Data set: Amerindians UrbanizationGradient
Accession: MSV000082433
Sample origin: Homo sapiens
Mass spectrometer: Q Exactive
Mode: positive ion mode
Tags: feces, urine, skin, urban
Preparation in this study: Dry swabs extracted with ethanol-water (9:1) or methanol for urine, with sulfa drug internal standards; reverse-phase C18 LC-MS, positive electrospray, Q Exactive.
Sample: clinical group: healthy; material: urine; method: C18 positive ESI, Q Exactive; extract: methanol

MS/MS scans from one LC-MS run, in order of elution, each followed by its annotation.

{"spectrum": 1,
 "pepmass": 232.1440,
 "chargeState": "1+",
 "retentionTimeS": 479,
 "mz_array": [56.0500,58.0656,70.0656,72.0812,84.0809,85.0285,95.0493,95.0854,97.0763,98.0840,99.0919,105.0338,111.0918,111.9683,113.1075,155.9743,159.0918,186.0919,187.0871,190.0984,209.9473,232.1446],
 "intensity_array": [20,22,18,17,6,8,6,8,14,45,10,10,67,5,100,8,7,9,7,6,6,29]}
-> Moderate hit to Aminopyrine, c1(N(C)C)c(C)n(C)n(-c2ccccc2)c1=O; C13H17N3O as [M+H]+. The formula is firmer than the structure.
Annotated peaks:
  m/z 56.0500 C3H6N+
  m/z 58.0656 C3H8N+
  m/z 70.0656 C4H8N+
  m/z 72.0812 C4H10N+
  m/z 84.0809 C5H10N+
  m/z 97.0763 C5H9N2+
  m/z 99.0919 C5H11N2+
  m/z 111.0918 C6H11N2+
  m/z 113.1075 C6H13N2+
  m/z 159.0918 C10H11N2+
  m/z 187.0871 C11H11N2O+
  m/z 232.1446 C13H18N3O+ (precursor)

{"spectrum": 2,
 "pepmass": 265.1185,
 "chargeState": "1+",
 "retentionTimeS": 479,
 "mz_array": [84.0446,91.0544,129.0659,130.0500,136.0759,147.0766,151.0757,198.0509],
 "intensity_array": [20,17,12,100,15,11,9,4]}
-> C13H16N2O4, seen as [M+H]+. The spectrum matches Phenylacetylglutamine, C(CC(N)=O)C(NC(=O)Cc1ccccc1)C(=O)O (MSI level 2). Regioisomers cannot be ruled out by MS2.
Annotated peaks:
  m/z 84.0446 C4H6NO+
  m/z 91.0544 C7H7+ benzyl/tropylium
  m/z 129.0659 C5H9N2O2+
  m/z 130.0500 C5H8NO3+ (piece *C(CCC(N)=O)C(=O)O)
  m/z 136.0759 C8H10NO+ (piece *NC(=O)Cc1ccccc1)
  m/z 147.0766 C5H11N2O3+ (piece *NC(CCC(N)=O)C(=O)O)

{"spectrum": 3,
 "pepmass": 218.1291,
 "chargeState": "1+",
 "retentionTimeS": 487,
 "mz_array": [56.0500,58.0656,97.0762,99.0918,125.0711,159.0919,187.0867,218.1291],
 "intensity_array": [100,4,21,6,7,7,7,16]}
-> [M+H]+, C12H15N3O, CNc1c(C)n(C)n(-c2ccccc2)c1=O, Noramidopyrine [level 2] No standard was run, so an isomer is possible.
Annotated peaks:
  m/z 56.0500 C3H6N+
  m/z 58.0656 C3H8N+
  m/z 97.0762 C5H9N2+
  m/z 159.0919 C10H11N2+
  m/z 218.1291 C12H16N3O+ (precursor)

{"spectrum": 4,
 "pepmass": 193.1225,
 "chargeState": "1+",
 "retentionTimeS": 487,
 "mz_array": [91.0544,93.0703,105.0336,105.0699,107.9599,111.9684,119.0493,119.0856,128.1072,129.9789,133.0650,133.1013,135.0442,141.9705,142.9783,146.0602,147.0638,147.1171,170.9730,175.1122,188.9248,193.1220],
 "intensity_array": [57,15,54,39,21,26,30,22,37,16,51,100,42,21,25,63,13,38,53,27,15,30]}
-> The ion is C12H17O2+. Confidence 1.00.
Annotated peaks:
  m/z 91.0544 C7H7+
  m/z 93.0703 C7H9+
  m/z 105.0336 C7H5O+
  m/z 105.0699 C8H9+
  m/z 119.0493 C8H7O+
  m/z 119.0856 C9H11+
  m/z 133.0650 C9H9O+
  m/z 133.1013 C10H13+
  m/z 135.0442 C8H7O2+
  m/z 147.1171 C11H15+
  m/z 175.1122 C12H15O+
  m/z 193.1220 C12H17O2+ (precursor)
Possible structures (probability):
  Jasmonic acid, CCC=CCC1C(=O)CCC1CC(=O)O as [M+H-H2O]+, p=27%
  CC1(C)C2CC=C(C=CC(=O)O)C1C2 as [M+H]+, p=8%
  something else, p=65%

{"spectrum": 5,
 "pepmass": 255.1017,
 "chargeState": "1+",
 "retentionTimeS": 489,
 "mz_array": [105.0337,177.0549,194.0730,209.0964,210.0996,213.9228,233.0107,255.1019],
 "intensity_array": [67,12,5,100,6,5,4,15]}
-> Neutral formula C16H14O3 ([M+H]+); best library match Ketoprofen, SMILES CC(C(=O)O)c1cccc(C(=O)c2ccccc2)c1.
Annotated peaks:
  m/z 105.0337 C7H5O+ benzoyl
  m/z 177.0549 C10H9O3+ (piece *C(=O)c1cccc(C(C)C(=O)O)c1)
  m/z 209.0964 C15H13O+
  m/z 255.1019 C16H15O3+ (precursor)

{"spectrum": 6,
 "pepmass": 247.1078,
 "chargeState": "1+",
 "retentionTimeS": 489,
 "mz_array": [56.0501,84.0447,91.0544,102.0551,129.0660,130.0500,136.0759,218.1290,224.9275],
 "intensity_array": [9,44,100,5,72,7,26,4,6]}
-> Neutral formula C13H14N2O3 ([M+H]+); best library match Antineoplaston A10, SMILES c1ccccc1CC(=O)NC1CCC(=O)NC1=O.
Annotated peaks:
  m/z 56.0501 C3H6N+
  m/z 84.0447 C4H6NO+
  m/z 91.0544 C7H7+ benzyl/tropylium
  m/z 129.0660 C5H9N2O2+ (piece *NC1CCC(=O)NC1=O)
  m/z 136.0759 C8H10NO+ (piece *NC(=O)Cc1ccccc1)

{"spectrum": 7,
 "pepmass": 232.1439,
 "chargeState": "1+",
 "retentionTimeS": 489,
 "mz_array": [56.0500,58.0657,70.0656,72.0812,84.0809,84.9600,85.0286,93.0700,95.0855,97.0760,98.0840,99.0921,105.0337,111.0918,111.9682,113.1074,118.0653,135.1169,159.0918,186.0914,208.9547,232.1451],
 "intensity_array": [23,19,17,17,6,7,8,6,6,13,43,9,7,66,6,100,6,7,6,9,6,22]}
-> [M+H]+ of C13H17N3O. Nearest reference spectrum Aminopyrine, Cc1c(N(C)C)c(=O)n(-c2ccccc2)n1C; the fit is partial, so an isomer is as likely.
Annotated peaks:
  m/z 56.0500 C3H6N+
  m/z 58.0657 C3H8N+
  m/z 70.0656 C4H8N+
  m/z 72.0812 C4H10N+
  m/z 84.0809 C5H10N+
  m/z 97.0760 C5H9N2+
  m/z 99.0921 C5H11N2+
  m/z 111.0918 C6H11N2+
  m/z 113.1074 C6H13N2+
  m/z 118.0653 C8H8N+
  m/z 159.0918 C10H11N2+
  m/z 232.1451 C13H18N3O+ (precursor)

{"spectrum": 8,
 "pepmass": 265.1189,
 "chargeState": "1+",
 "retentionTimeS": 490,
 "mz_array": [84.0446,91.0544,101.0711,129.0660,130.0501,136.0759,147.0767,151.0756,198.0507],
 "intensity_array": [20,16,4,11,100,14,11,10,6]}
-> Neutral formula C13H16N2O4 ([M+H]+); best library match Phenylacetylglutamine, SMILES N(C(=O)Cc1ccccc1)C(CCC(N)=O)C(=O)O.
Annotated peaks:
  m/z 84.0446 C4H6NO+
  m/z 91.0544 C7H7+ benzyl/tropylium
  m/z 101.0711 C4H9N2O+
  m/z 129.0660 C5H9N2O2+
  m/z 130.0501 C5H8NO3+ (piece *C(CCC(N)=O)C(=O)O)
  m/z 136.0759 C8H10NO+ (piece *NC(=O)Cc1ccccc1)
  m/z 147.0767 C5H11N2O3+ (piece *NC(CCC(N)=O)C(=O)O)

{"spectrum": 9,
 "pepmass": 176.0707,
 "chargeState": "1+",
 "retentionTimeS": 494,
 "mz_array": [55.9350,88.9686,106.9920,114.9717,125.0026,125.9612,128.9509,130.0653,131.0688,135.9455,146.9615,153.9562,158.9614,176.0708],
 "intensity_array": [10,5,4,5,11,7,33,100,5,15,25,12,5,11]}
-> C10H9NO2, seen as [M+H]+; assigned to Indole-3-acetic acid, O=C(O)Cc1c[nH]c2ccccc12. Class: Indoles and derivatives. Confidence 0.90.
Annotated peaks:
  m/z 130.0653 C9H8N+ indolylmethyl (quinolinium)
  m/z 176.0708 C10H10NO2+ (precursor)
Possible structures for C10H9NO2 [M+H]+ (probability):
  Indole-3-acetic acid, O=C(O)Cc1c[nH]c2ccccc12, p=90%
  something else, p=10%

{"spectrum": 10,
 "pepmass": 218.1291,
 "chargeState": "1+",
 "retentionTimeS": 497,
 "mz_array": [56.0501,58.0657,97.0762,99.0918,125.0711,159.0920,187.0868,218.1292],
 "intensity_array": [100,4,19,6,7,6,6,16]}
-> [M+H]+, C12H15N3O, CNc1c(C)n(C)n(-c2ccccc2)c1=O, Noramidopyrine [level 2].
Annotated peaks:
  m/z 56.0501 C3H6N+
  m/z 58.0657 C3H8N+
  m/z 97.0762 C5H9N2+
  m/z 159.0920 C10H11N2+
  m/z 218.1292 C12H16N3O+ (precursor)

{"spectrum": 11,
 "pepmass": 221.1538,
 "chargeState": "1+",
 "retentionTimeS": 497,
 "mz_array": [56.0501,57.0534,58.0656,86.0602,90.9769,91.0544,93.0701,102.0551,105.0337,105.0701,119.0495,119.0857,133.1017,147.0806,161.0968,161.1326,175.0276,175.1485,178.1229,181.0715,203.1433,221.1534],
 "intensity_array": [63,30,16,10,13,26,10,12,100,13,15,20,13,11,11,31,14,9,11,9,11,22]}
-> The ion is C14H21O2+. Confidence 1.00.
Annotated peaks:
  m/z 91.0544 C7H7+
  m/z 93.0701 C7H9+
  m/z 105.0337 C7H5O+
  m/z 105.0701 C8H9+
  m/z 119.0495 C8H7O+
  m/z 119.0857 C9H11+
  m/z 133.1017 C10H13+
  m/z 147.0806 C10H11O+
  m/z 161.0968 C11H13O+
  m/z 161.1326 C12H17+
  m/z 175.1485 C13H19+
  m/z 203.1433 C14H19O+
  m/z 221.1534 C14H21O2+ (precursor)

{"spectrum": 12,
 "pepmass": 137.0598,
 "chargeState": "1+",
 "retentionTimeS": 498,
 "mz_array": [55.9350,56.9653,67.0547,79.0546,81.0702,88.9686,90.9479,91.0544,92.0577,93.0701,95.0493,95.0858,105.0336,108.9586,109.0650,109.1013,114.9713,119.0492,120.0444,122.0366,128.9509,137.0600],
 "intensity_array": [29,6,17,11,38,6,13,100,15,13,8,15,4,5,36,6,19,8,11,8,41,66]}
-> The ion is C8H9O2+. Possibly formed in the source. Confidence 1.00.
Annotated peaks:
  m/z 67.0547 C5H7+
  m/z 79.0546 C6H7+
  m/z 81.0702 C6H9+
  m/z 91.0544 C7H7+
  m/z 93.0701 C7H9+
  m/z 95.0493 C6H7O+
  m/z 105.0336 C7H5O+
  m/z 109.0650 C7H9O+
  m/z 119.0492 C8H7O+
  m/z 137.0600 C8H9O2+ (precursor)
